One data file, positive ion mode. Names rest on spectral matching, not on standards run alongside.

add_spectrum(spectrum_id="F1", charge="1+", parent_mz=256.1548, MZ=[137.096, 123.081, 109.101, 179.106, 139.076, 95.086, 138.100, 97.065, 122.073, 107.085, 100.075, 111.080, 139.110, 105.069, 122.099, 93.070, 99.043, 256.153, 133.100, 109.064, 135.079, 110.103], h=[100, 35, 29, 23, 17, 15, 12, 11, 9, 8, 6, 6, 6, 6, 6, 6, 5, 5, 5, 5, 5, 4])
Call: The ion is C13H22NO4+. Elutes at 10.9 min.
Assigned peaks: 93.070: C7H9+; 95.086: C7H11+; 97.065: C6H9O+; 99.043: C5H7O2+; 100.075: C5H10NO+; 105.069: C8H9+; 107.085: C8H11+; 109.064: C7H9O+; 109.101: C8H13+; 111.080: C7H11O+; 133.100: C10H13+; 135.079: C9H11O+; 139.076: C8H11O2+; 139.110: C9H15O+; 256.153: precursor

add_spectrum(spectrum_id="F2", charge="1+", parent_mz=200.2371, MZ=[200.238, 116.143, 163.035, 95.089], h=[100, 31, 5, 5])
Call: The ion is C13H30N+. Elutes at 5.0 min.
Assigned peaks: 116.143: C7H18N+ (loss of C6H12); 200.238: precursor

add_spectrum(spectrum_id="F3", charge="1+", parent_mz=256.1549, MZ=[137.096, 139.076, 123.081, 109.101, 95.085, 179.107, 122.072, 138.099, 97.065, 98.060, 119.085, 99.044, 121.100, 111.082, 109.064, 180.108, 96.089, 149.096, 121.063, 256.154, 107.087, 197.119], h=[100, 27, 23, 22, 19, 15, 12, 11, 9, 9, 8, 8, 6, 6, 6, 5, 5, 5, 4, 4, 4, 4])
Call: The ion is C13H22NO4+. Elutes at 10.9 min.
Assigned peaks: 95.085: C7H11+; 97.065: C6H9O+; 98.060: C5H8NO+; 99.044: C5H7O2+; 107.087: C8H11+; 109.064: C7H9O+; 109.101: C8H13+; 111.082: C7H11O+; 119.085: C9H11+; 139.076: C8H11O2+; 149.096: C10H13O+; 197.119: C11H17O3+ (loss of C2H5NO); 256.154: precursor

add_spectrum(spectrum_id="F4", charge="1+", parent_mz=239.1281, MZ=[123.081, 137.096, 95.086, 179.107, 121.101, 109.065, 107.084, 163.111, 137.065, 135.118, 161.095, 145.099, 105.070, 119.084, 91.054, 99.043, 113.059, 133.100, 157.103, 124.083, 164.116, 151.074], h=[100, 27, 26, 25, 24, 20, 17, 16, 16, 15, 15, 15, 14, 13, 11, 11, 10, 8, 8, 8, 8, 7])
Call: The ion is C13H19O4+. Elutes at 11.1 min.
Possible structures for C13H18O4 [M+H]+ (probability): CC12C=CC3(OO1)C(C)(C)CCC(=O)C3(C)O2, p=12%; none of these, p=88%
Assigned peaks: 91.054: C7H7+; 95.086: C7H11+; 99.043: C5H7O2+; 105.070: C8H9+; 107.084: C8H11+; 109.065: C7H9O+; 113.059: C6H9O2+; 119.084: C9H11+; 133.100: C10H13+; 135.118: C10H15+; 151.074: C9H11O2+ (loss of C4H8O2); 157.103: C12H13+ (loss of CH6O4); 161.095: C11H13O+ (loss of C2H6O3); 163.111: C11H15O+ (loss of C2H4O3)

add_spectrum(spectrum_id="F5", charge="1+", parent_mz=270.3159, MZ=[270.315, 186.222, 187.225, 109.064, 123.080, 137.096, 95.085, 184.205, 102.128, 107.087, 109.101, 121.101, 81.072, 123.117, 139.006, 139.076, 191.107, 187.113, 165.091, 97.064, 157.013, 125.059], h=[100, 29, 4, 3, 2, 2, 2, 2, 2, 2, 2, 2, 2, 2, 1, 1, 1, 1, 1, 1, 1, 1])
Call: The ion is C18H40N+. Elutes at 6.4 min.
Assigned peaks: 102.128: C6H16N+; 184.205: C12H26N+ (loss of C6H14); 186.222: C12H28N+ (loss of C6H12); 270.315: precursor

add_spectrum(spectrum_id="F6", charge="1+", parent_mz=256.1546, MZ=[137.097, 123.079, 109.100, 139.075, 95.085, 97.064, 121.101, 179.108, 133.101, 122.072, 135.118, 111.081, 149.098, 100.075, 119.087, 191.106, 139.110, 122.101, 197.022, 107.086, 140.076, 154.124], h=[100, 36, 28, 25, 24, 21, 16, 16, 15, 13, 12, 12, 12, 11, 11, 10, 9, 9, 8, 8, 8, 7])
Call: The ion is C13H22NO4+. Elutes at 8.7 min.
Assigned peaks: 95.085: C7H11+; 97.064: C6H9O+; 100.075: C5H10NO+; 107.086: C8H11+; 109.100: C8H13+; 111.081: C7H11O+; 119.087: C9H11+; 133.101: C10H13+; 135.118: C10H15+; 139.075: C8H11O2+; 139.110: C9H15O+; 154.124: C9H16NO+; 191.106: C12H15O2+ (loss of CH7NO2)

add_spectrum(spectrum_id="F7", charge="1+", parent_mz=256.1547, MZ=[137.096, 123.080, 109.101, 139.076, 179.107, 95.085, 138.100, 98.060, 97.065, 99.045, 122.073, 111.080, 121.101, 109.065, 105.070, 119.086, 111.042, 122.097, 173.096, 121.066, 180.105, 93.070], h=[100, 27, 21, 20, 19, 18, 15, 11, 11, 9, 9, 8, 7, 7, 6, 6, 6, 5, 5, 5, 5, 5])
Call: The ion is C13H22NO4+. Elutes at 10.1 min.
Assigned peaks: 93.070: C7H9+; 95.085: C7H11+; 97.065: C6H9O+; 98.060: C5H8NO+; 99.045: C5H7O2+; 105.070: C8H9+; 109.065: C7H9O+; 109.101: C8H13+; 111.080: C7H11O+; 119.086: C9H11+; 122.097: C8H12N+; 139.076: C8H11O2+; 173.096: C12H13O+ (loss of CH9NO3)

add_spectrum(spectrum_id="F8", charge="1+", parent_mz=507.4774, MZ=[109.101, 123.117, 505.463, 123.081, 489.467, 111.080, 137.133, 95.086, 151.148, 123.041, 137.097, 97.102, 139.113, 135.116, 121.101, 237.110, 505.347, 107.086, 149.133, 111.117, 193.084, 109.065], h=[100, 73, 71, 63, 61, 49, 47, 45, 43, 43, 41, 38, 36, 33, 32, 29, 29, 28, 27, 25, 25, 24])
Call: C33H63O3+ fits the precursor and fragments; [M+H]+ of C33H62O3. Structure not assigned. Elutes at 9.9 min.
Assigned peaks: 95.086: C7H11+; 97.102: C7H13+; 107.086: C8H11+; 109.065: C7H9O+; 109.101: C8H13+; 111.080: C7H11O+; 111.117: C8H15+; 135.116: C10H15+; 137.133: C10H17+; 139.113: C9H15O+; 149.133: C11H17+; 151.148: C11H19+; 489.467: C33H61O2+ (loss of H2O)

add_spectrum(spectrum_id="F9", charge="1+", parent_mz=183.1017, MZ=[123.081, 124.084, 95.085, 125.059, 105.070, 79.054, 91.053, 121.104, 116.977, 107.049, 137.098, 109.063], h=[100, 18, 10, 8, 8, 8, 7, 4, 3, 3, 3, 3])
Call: The ion is C10H15O3+. Elutes at 10.4 min.
Assigned peaks: 79.054: C6H7+; 91.053: C7H7+ (loss of C3H8O3); 95.085: C7H11+ (loss of C3H4O3); 105.070: C8H9+ (loss of C2H6O3); 125.059: C7H9O2+ (loss of C3H6O)

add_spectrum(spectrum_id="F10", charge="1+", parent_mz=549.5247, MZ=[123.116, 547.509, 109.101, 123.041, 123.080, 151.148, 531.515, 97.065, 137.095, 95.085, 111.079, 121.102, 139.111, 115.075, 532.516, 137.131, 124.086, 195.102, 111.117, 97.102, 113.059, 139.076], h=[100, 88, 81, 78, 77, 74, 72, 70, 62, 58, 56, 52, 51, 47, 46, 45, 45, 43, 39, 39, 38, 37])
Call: The ion is best explained as C36H69O3+. Elutes at 10.5 min.
Assigned peaks: 95.085: C7H11+; 97.065: C6H9O+; 97.102: C7H13+; 109.101: C8H13+; 111.079: C7H11O+; 111.117: C8H15+; 113.059: C6H9O2+; 115.075: C6H11O2+; 137.131: C10H17+; 139.076: C8H11O2+; 139.111: C9H15O+; 151.148: C11H19+; 531.515: C36H67O2+ (loss of H2O)

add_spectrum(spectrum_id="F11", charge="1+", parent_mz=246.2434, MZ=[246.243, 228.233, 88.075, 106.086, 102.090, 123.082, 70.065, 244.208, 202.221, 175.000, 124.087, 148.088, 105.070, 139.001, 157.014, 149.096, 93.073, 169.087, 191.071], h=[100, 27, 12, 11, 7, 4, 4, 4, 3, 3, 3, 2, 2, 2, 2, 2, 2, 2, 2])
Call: The ion is C14H32NO2+. Elutes at 4.9 min.
Assigned peaks: 228.233: C14H30NO+ (loss of H2O); 246.243: precursor

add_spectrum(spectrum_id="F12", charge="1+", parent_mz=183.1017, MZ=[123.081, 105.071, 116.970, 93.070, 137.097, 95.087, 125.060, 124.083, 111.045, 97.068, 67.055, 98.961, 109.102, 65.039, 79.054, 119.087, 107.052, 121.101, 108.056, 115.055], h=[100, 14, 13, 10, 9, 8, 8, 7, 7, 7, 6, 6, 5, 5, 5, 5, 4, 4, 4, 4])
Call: The ion is C10H15O3+. Elutes at 10.9 min.
Assigned peaks: 65.039: C5H5+; 67.055: C5H7+; 79.054: C6H7+; 93.070: C7H9+ (loss of C3H6O3); 95.087: C7H11+ (loss of C3H4O3); 105.071: C8H9+ (loss of C2H6O3); 109.102: C8H13+ (loss of C2H2O3); 111.045: C6H7O2+ (loss of C4H8O); 119.087: C9H11+ (loss of CH2O2 + H2O); 125.060: C7H9O2+ (loss of C3H6O)

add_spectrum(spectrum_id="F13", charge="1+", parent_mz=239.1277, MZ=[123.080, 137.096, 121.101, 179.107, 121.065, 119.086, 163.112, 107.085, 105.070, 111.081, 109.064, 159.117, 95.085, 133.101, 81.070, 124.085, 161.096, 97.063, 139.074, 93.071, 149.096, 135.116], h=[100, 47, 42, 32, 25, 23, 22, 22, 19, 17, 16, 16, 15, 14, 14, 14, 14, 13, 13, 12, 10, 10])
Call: The ion is C13H19O4+. Elutes at 10.6 min.
Possible structures for C13H18O4 [M+H]+ (probability): CC12C=CC3(OO1)C(C)(C)CCC(=O)C3(C)O2, p=13%; none of these, p=87%
Assigned peaks: 81.070: C6H9+; 93.071: C7H9+; 95.085: C7H11+; 97.063: C6H9O+; 105.070: C8H9+; 107.085: C8H11+; 109.064: C7H9O+; 111.081: C7H11O+; 119.086: C9H11+; 133.101: C10H13+; 135.116: C10H15+; 139.074: C8H11O2+; 149.096: C10H13O+ (loss of C3H6O3); 159.117: C12H15+ (loss of CH4O4); 161.096: C11H13O+ (loss of C2H6O3); 163.112: C11H15O+ (loss of C2H4O3)

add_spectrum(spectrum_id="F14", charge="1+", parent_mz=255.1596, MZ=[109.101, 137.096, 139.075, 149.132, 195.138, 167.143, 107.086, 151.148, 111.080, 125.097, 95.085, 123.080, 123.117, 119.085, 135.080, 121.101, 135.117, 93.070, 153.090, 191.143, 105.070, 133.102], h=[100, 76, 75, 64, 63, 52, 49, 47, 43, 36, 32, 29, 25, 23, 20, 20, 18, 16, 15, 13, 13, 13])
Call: The ion is C14H23O4+. Elutes at 5.4 min.
Assigned peaks: 93.070: C7H9+; 95.085: C7H11+; 105.070: C8H9+; 107.086: C8H11+; 109.101: C8H13+; 111.080: C7H11O+; 119.085: C9H11+; 125.097: C8H13O+; 133.102: C10H13+; 135.080: C9H11O+; 135.117: C10H15+; 139.075: C8H11O2+; 149.132: C11H17+; 151.148: C11H19+; 153.090: C9H13O2+; 167.143: C11H19O+ (loss of C3H4O3); 191.143: C13H19O+ (loss of CH2O2 + H2O); 195.138: C12H19O2+ (loss of C2H4O2)

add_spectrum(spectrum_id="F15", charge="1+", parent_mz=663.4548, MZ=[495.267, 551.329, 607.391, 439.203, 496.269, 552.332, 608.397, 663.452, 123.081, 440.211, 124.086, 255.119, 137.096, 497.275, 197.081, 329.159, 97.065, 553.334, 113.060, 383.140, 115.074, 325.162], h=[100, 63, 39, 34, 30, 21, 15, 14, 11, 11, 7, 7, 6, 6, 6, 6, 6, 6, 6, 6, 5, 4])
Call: Formula C42H63O4P, ion [M+H]+. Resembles Tris(2,4-di-tert-butylphenyl)phosphate (CC(C)(C)c1ccc(OP(=O)(Oc2ccc(C(C)(C)C)cc2C(C)(C)C)Oc2ccc(C(C)(C)C)cc2C(C)(C)C)c(C(C)(C)C)c1) but not peak for peak; possibly an isomer. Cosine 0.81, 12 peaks. Elutes at 11.1 min.
Assigned peaks: 383.140: C22H24O4P+; 439.203: C26H32O4P+; 495.267: C30H40O4P+; 551.329: C34H48O4P+; 607.391: C38H56O4P+ (loss of C4H8); 663.452: precursor

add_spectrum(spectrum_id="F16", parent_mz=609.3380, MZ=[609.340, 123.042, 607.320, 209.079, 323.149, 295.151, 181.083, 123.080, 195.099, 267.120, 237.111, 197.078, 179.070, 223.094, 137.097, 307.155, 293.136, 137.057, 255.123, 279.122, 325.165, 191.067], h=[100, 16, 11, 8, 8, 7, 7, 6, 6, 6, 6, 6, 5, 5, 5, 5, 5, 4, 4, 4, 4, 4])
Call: Unknown. Elutes at 8.7 min.

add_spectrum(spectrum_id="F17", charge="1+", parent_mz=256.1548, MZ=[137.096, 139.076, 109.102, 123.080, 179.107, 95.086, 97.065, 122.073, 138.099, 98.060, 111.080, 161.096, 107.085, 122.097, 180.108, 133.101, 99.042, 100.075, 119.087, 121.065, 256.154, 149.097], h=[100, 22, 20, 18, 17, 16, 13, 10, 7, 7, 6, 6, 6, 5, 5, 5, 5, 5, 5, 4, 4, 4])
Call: The ion is C13H22NO4+. Elutes at 10.3 min.
Assigned peaks: 95.086: C7H11+; 97.065: C6H9O+; 98.060: C5H8NO+; 99.042: C5H7O2+; 100.075: C5H10NO+; 107.085: C8H11+; 109.102: C8H13+; 111.080: C7H11O+; 119.087: C9H11+; 122.097: C8H12N+; 133.101: C10H13+; 139.076: C8H11O2+; 149.097: C10H13O+; 161.096: C11H13O+ (loss of C2H9NO3); 256.154: precursor

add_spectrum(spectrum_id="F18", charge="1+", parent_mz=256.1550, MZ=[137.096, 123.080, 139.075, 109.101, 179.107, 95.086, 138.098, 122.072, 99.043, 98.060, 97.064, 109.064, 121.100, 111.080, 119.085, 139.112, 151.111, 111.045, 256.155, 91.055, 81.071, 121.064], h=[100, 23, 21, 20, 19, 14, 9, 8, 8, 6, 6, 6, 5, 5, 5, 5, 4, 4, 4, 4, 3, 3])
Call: The ion is C13H22NO4+. Elutes at 10.4 min.
Assigned peaks: 95.086: C7H11+; 97.064: C6H9O+; 98.060: C5H8NO+; 99.043: C5H7O2+; 109.064: C7H9O+; 109.101: C8H13+; 111.045: C6H7O2+; 111.080: C7H11O+; 119.085: C9H11+; 139.075: C8H11O2+; 139.112: C9H15O+; 151.111: C10H15O+; 256.155: precursor

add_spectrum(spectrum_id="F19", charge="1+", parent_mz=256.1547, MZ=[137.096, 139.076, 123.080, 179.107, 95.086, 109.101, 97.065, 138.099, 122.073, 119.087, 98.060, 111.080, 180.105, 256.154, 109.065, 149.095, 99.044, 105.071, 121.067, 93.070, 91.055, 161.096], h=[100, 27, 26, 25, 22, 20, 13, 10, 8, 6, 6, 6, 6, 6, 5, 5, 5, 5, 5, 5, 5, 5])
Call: The ion is C13H22NO4+. Elutes at 10.2 min.
Assigned peaks: 91.055: C7H7+; 93.070: C7H9+; 95.086: C7H11+; 97.065: C6H9O+; 98.060: C5H8NO+; 99.044: C5H7O2+; 105.071: C8H9+; 109.065: C7H9O+; 109.101: C8H13+; 111.080: C7H11O+; 119.087: C9H11+; 139.076: C8H11O2+; 149.095: C10H13O+; 161.096: C11H13O+ (loss of C2H9NO3); 256.154: precursor

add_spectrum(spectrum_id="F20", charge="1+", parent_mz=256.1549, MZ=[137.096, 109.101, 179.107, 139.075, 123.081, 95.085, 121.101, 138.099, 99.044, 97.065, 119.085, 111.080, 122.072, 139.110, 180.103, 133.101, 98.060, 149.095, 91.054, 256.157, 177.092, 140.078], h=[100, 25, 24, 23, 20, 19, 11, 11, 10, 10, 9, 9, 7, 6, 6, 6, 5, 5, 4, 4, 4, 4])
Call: The ion is C13H22NO4+. Elutes at 10.2 min.
Assigned peaks: 91.054: C7H7+; 95.085: C7H11+; 97.065: C6H9O+; 98.060: C5H8NO+; 99.044: C5H7O2+; 109.101: C8H13+; 111.080: C7H11O+; 119.085: C9H11+; 133.101: C10H13+; 139.075: C8H11O2+; 139.110: C9H15O+; 149.095: C10H13O+; 180.103: C10H14NO2+ (loss of C3H8O2); 256.157: precursor

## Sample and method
Mass spectrometer: maXis
Method: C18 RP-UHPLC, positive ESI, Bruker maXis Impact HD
Run type: blank
Dataset: feeding study
